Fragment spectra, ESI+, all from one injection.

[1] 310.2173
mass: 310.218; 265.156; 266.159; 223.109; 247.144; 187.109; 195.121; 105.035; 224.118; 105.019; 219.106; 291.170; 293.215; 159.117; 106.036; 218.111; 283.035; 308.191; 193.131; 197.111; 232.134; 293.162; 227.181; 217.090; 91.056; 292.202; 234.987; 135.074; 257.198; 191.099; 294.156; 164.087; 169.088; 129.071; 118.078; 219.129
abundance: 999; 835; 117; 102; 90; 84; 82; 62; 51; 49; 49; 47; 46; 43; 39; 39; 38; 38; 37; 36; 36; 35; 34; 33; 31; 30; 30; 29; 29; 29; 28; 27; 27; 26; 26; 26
assignment: precursor; C19H21O+ loss of C2H7N; -; -; -; -; -; C7H5O+; -; -; -; -; -; C12H15+; -; -; -; -; -; -; -; -; C17H23+ loss of C4H5NO; -; -; -; -; -; -; -; -; -; -; -; -; -
Best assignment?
Ion formula C21H28NO+; adduct and structure open. Likely class: Benzene and substituted derivatives. Confidence 0.90. Eluted at 249 s.

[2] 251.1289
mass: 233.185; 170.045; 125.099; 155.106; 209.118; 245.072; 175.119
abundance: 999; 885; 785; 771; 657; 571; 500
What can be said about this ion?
No confident match or formula. Eluted at 228 s.

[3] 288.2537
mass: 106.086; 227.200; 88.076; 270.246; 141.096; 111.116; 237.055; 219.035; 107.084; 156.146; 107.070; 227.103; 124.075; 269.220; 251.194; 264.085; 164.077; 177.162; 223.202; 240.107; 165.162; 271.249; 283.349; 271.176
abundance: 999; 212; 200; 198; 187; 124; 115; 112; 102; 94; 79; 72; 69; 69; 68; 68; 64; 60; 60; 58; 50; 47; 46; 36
assignment: C4H12NO2+; C14H27O2+ loss of C2H7NO; C4H10NO+; -; -; C8H15+; -; -; C8H11+; -; C4H11O3+; -; C7H10NO+; -; -; -; -; -; -; -; -; -; -; -
Annotation?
Lauryl diethanolamide, CCCCCCCCCCCC(=O)N(CCO)CCO or a close isomer (C16H33NO3, [M+H]+). Likely class: Fatty Acyls. Confidence 0.95. Eluted at 313 s.
Structure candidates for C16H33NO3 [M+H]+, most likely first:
  Lauryl diethanolamide, CCCCCCCCCCCC(=O)N(CCO)CCO (44%)
  none of these (56%)

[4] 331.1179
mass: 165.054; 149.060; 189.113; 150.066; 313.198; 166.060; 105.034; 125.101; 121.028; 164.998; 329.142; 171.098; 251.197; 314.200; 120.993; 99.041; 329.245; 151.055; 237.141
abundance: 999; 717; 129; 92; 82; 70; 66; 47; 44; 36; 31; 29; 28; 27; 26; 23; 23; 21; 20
assignment: C9H9O3+; C9H9O2+; -; -; -; -; C7H5O+; -; C7H5O2+; -; -; -; -; -; -; -; -; -; -
Identity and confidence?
Ion C18H19O6+, likely [M+H]+ of C18H18O6; structure open. Likely class: Benzene and substituted derivatives. Confidence 0.95. Eluted at 282 s.
Structure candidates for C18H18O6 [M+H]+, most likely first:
  O=C(OCCOCCOC(=O)c1ccc(O)cc1)c1ccccc1 (in silico) (9%)
  O=C(OCCOCCOC(=O)c1ccccc1O)c1ccccc1 (in silico) (5%)
  none of these (86%)

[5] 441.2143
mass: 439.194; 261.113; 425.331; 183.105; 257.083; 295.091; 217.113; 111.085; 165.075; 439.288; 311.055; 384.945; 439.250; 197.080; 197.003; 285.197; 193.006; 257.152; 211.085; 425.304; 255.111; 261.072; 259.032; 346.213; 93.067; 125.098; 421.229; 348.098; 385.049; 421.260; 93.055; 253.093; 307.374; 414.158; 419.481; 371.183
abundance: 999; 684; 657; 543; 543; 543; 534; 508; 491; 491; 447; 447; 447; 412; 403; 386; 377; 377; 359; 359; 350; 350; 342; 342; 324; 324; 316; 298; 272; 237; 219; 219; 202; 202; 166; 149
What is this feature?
Not annotated. Eluted at 244 s.

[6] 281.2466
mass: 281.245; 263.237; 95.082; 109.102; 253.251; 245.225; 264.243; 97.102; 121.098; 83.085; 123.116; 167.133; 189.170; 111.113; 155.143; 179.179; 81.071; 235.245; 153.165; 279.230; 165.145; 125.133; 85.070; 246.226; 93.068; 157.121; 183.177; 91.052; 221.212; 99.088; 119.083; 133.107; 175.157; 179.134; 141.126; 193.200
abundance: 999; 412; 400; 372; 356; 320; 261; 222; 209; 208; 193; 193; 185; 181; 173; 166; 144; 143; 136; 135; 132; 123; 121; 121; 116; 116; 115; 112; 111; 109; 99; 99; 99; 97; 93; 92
assignment: precursor; C18H31O+ loss of H2O; -; C8H13+; C17H33O+ loss of CO; C18H29+ loss of 2 H2O; -; C7H13+; -; C6H11+; C9H15+; -; -; -; C10H19O+; C13H23+; C6H9+; C17H31+ loss of CH2O2; C11H21+; -; -; C9H17+; -; -; C7H9+; C9H17O2+; -; -; -; -; -; -; -; -; C9H17O+; -
Best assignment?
Ion formula C18H33O2+; adduct and structure open. Confidence 1.00. Eluted at 335 s.

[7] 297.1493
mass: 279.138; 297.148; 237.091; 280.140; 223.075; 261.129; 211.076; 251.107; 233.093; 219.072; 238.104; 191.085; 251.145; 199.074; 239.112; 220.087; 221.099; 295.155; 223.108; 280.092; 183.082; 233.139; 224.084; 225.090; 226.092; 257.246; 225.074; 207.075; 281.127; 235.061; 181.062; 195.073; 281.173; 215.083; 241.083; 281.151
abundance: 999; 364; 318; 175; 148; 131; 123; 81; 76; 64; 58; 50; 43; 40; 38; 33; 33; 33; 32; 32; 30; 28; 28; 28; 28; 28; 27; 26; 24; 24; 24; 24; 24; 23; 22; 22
assignment: C19H19O2+ loss of H2O; precursor; C16H13O2+ loss of C3H8O; -; C15H11O2+ loss of C4H10O; C19H17O+ loss of 2 H2O; C14H11O2+ loss of C5H10O; C17H15O2+ loss of C2H6O; -; -; -; C15H11+; C18H19O+ loss of CH2O2; C13H11O2+ loss of C6H10O; -; -; -; -; -; -; -; -; -; -; -; -; -; -; -; -; -; -; -; -; -; -
Best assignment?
Ion formula C19H21O3+; adduct and structure open. Confidence 1.00. Eluted at 193 s.

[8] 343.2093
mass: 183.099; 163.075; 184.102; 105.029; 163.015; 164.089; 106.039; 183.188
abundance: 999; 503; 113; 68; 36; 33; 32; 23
assignment: C8H16NaO3+; C10H11O2+; -; -; -; -; -; -
Identity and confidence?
Ion formula C16H32NaO6+; adduct and structure open. Confidence 0.97. Eluted at 85 s.

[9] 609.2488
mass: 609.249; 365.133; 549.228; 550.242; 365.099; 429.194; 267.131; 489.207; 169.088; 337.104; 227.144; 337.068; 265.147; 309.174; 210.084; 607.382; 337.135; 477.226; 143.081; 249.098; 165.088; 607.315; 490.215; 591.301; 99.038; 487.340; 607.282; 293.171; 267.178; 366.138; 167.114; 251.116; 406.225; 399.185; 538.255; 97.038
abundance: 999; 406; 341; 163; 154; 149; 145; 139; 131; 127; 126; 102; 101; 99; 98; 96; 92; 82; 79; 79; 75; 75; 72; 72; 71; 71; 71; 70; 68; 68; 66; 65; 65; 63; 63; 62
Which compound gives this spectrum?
Unknown. Eluted at 284 s.

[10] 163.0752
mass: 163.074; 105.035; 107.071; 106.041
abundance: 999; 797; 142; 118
assignment: precursor; C7H5O+ loss of C3H6O; -; -
What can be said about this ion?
Ion formula C10H11O2+; adduct and structure open. Possibly formed in the source. Confidence 1.00. Eluted at 336 s.

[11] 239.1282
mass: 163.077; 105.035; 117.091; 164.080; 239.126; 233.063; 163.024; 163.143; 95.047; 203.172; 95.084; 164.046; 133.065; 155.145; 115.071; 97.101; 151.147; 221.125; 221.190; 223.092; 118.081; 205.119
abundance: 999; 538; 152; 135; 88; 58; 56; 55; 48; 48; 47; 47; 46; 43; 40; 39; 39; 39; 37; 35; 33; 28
assignment: C10H11O2+ loss of C3H8O2; C7H5O+; C6H13O2+; -; precursor; -; -; -; -; -; -; -; C9H9O+; -; -; -; -; -; -; -; -; -
Annotation?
Ion C13H19O4+, likely [M+H]+ of C13H18O4; structure open. Likely class: Benzene and substituted derivatives. Confidence 0.96. Eluted at 305 s.
Structure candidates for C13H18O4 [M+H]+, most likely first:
  1-(2-hydroxypropoxy)propan-2-yl benzoate, CC(O)COCC(C)OC(=O)c1ccccc1 (30%)
  3-(3-hydroxypropoxy)propyl benzoate, O=C(OCCCOCCCO)c1ccccc1 (12%)
  2-(2-hydroxypropoxy)propyl benzoate, CC(O)COC(C)COC(=O)c1ccccc1 (6%)
  1-(1-hydroxypropan-2-yloxy)propan-2-yl benzoate, CC(CO)OCC(C)OC(=O)c1ccccc1 (6%)
  2-(1-hydroxypropan-2-yloxy)propyl benzoate, CC(CO)OC(C)COC(=O)c1ccccc1 (3%)
  none of these (43%)

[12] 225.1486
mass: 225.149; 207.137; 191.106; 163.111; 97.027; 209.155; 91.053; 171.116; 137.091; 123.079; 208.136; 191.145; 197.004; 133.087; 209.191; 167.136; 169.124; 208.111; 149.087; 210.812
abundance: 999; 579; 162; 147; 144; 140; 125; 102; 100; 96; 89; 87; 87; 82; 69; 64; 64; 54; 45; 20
assignment: precursor; C13H19O2+ loss of H2O; C12H15O2+ loss of CH6O; C11H15O+ loss of C2H6O2; -; -; C7H7+; C13H15+ loss of 3 H2O; -; C8H11O+; -; -; -; -; -; -; C10H17O2+ loss of C3H4O; -; -; -
Which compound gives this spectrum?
Ion formula C13H21O3+; adduct and structure open. Confidence 0.90. Eluted at 189 s.

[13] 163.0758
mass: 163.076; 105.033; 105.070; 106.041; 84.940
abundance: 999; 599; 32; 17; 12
assignment: precursor; C7H5O+ loss of C3H6O; C8H9+ loss of C2H2O2; -; -
Which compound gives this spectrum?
Ion formula C10H11O2+; adduct and structure open. Possibly formed in the source. Confidence 0.93. Eluted at 350 s.

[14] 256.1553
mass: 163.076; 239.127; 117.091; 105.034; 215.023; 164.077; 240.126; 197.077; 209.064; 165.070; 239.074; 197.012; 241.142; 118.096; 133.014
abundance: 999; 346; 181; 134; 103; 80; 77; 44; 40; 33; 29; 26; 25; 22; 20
assignment: C10H11O2+ loss of C3H11NO2; C13H19O4+ loss of NH3; C6H13O2+; C7H5O+; -; -; -; -; -; -; -; -; -; -; -
Annotation?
Ion C13H22NO4+, likely [M+NH4]+ of C13H18O4; structure open. Confidence 0.95. Eluted at 247 s.
Structure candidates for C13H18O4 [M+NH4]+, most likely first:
  1-(2-hydroxypropoxy)propan-2-yl benzoate, CC(O)COCC(C)OC(=O)c1ccccc1 (28%)
  1-(1-hydroxypropan-2-yloxy)propan-2-yl benzoate, CC(CO)OCC(C)OC(=O)c1ccccc1 (9%)
  2-(2-hydroxypropoxy)propyl benzoate, CC(O)COC(C)COC(=O)c1ccccc1 (7%)
  2-(1-hydroxypropan-2-yloxy)propyl benzoate, CC(CO)OC(C)COC(=O)c1ccccc1 (3%)
  none of these (53%)

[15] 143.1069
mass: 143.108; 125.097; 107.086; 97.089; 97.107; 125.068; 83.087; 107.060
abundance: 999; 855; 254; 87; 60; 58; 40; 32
assignment: precursor; C8H13O+ loss of H2O; C8H11+ loss of 2 H2O; -; -; -; -; -
What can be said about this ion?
Ion C8H15O2+, likely [M+H]+ of C8H14O2; structure open. Likely class: Lactones. Confidence 0.93. Eluted at 78 s.
Structure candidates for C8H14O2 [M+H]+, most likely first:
  CCCC1CCCC(=O)O1 (20%)
  gamma-Octanolactone, CCCCC1CCC(=O)O1 (12%)
  none of these (68%)

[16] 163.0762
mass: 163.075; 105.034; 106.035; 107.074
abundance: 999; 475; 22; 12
assignment: precursor; C7H5O+ loss of C3H6O; -; -
Best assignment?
Ion formula C10H11O2+; adduct and structure open. Possibly formed in the source. Confidence 1.00. Eluted at 236 s.

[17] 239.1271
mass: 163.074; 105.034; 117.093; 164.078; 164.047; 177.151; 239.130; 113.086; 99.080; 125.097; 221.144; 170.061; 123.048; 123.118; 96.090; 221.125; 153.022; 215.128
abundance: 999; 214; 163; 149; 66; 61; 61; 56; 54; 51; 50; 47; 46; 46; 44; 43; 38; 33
assignment: C10H11O2+ loss of C3H8O2; C7H5O+; -; -; -; -; precursor; -; C6H11O+; C8H13O+; -; -; -; C9H15+; -; -; -; -
What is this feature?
Ion C13H19O4+, likely [M+H]+ of C13H18O4; structure open. Likely class: Benzene and substituted derivatives. Confidence 0.95. Eluted at 340 s.
Structure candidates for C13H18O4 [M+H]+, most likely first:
  1-(2-hydroxypropoxy)propan-2-yl benzoate, CC(O)COCC(C)OC(=O)c1ccccc1 (30%)
  3-(3-hydroxypropoxy)propyl benzoate, O=C(OCCCOCCCO)c1ccccc1 (12%)
  2-(2-hydroxypropoxy)propyl benzoate, CC(O)COC(C)COC(=O)c1ccccc1 (6%)
  1-(1-hydroxypropan-2-yloxy)propan-2-yl benzoate, CC(CO)OCC(C)OC(=O)c1ccccc1 (6%)
  2-(1-hydroxypropan-2-yloxy)propyl benzoate, CC(CO)OC(C)COC(=O)c1ccccc1 (3%)
  none of these (43%)

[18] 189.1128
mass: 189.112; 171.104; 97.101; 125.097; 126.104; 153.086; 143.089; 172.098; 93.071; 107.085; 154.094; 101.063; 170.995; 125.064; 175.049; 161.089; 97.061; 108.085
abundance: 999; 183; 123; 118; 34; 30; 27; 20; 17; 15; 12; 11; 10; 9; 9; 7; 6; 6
assignment: precursor; C9H15O3+ loss of H2O; C7H13+ loss of C2H4O4; C8H13O+ loss of CH2O2 + H2O; -; -; -; -; C7H9+ loss of C2H8O4; C8H11+ loss of CH6O4; -; -; -; -; -; -; -; -
Which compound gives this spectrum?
C9H16O4, [M+H]+: Azelaic acid or an isomer (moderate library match). O=C(O)CCCCCCCC(=O)O In shorthand, FA 9:1;O2. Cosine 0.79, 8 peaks. Eluted at 185 s.

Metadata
Organism: Homo sapiens
MS platform: maXis
Clinical group: deceased
Material: skin swab
Method: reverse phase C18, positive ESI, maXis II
Extract: 80% methanol
Treatment: decomposition of donor body outdoors
Dataset: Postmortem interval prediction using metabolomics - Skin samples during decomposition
